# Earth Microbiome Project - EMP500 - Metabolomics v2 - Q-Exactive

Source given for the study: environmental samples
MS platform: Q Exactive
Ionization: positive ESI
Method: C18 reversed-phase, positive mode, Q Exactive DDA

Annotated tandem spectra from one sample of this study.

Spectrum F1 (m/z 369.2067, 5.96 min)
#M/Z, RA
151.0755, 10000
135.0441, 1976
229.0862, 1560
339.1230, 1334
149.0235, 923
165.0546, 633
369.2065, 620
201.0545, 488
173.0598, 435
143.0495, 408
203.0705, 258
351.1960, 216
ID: Best ion formula, uncertain: C23H29O4+.
Peak formulas, by exact mass: m/z 135.0441 C8H7O2+; m/z 143.0495 C10H7O+; m/z 149.0235 C8H5O3+; m/z 151.0755 C9H11O2+; m/z 165.0546 C9H9O3+; m/z 173.0598 C11H9O2+; m/z 201.0545 C12H9O3+; m/z 229.0862 C14H13O3+; m/z 369.2065 C23H29O4+ (precursor)

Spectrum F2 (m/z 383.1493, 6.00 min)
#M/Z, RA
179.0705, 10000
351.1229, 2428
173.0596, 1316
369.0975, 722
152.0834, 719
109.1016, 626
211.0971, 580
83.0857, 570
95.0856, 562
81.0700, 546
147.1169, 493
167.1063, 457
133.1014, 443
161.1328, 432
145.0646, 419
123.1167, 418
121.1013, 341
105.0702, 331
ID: Best ion formula, uncertain: C22H23O6+.
Peak formulas, by exact mass: m/z 81.0700 C6H9+; m/z 83.0857 C6H11+; m/z 95.0856 C7H11+; m/z 109.1016 C8H13+; m/z 123.1167 C9H15+; m/z 145.0646 C10H9O+; m/z 167.1063 C10H15O2+; m/z 173.0596 C11H9O2+; m/z 179.0705 C10H11O3+; m/z 211.0971 C11H15O4+; m/z 351.1229 C21H19O5+ (CH4O lost)

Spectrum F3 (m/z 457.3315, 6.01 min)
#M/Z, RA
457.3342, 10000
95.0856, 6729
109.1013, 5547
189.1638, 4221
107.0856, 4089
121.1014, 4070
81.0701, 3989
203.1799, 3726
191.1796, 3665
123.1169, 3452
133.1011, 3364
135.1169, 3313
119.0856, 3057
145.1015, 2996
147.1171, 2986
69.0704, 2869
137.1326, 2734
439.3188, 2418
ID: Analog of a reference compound (CC(=CCCC(C)C1CCC2(C)C3=CCC4C(C)(C)C(=O)CCC4(C)C3CCC12C)C(=O)O); mass difference +1.9793, +O -CH2. Likely C29H44O4, observed as [M+H]+. Treat the relationship as a lead only.
Peak formulas, by exact mass: m/z 69.0704 C5H9+; m/z 81.0701 C6H9+; m/z 95.0856 C7H11+; m/z 107.0856 C8H11+; m/z 109.1013 C8H13+; m/z 119.0856 C9H11+; m/z 123.1169 C9H15+; m/z 137.1326 C10H17+; m/z 189.1638 C14H21+; m/z 203.1799 C15H23+; m/z 457.3342 C29H45O4+ (precursor)

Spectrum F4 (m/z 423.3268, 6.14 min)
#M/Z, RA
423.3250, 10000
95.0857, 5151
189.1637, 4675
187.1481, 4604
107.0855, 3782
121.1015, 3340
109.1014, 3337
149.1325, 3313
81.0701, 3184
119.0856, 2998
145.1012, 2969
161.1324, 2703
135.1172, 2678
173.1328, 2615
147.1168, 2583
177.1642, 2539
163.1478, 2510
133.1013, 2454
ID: Level 3: related to the [M+H-H2O]+ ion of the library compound, CC(=CCCC(C)C1CCC2(C)C3=CCC4C(C)(C)C(=O)CCC4(C)C3CCC12C)C(=O)O, with -CH2 (-14.0157 Da). Ion formula C29H43O2+. The formula is firmer than the structure.
Peak formulas, by exact mass: m/z 81.0701 C6H9+; m/z 95.0857 C7H11+; m/z 107.0855 C8H11+; m/z 109.1014 C8H13+; m/z 119.0856 C9H11+; m/z 149.1325 C11H17+; m/z 163.1478 C12H19+; m/z 187.1481 C14H19+; m/z 189.1637 C14H21+; m/z 423.3250 C29H43O2+ (precursor)

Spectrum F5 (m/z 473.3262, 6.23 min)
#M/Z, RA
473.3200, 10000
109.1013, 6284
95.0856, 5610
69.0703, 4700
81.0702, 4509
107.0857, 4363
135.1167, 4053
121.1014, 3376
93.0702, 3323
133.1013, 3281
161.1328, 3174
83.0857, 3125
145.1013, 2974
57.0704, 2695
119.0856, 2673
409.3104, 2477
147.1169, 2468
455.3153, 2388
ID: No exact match. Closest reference: Ergosterol peroxide, CC(C)C(C)C=CC(C)C1CCC2C1(C)CCC1C23C=CC2(CC(O)CCC12C)OO3 ([M+H]+ 429.3363), shifted by +43.9898 (+CO2). Ion C29H45O5+, neutral C29H44O5. The scaffold is a hypothesis.
Peak formulas, by exact mass: m/z 57.0704 C4H9+; m/z 69.0703 C5H9+; m/z 81.0702 C6H9+; m/z 83.0857 C6H11+; m/z 93.0702 C7H9+; m/z 95.0856 C7H11+; m/z 107.0857 C8H11+; m/z 109.1013 C8H13+; m/z 119.0856 C9H11+; m/z 455.3153 C29H43O4+ (H2O lost)
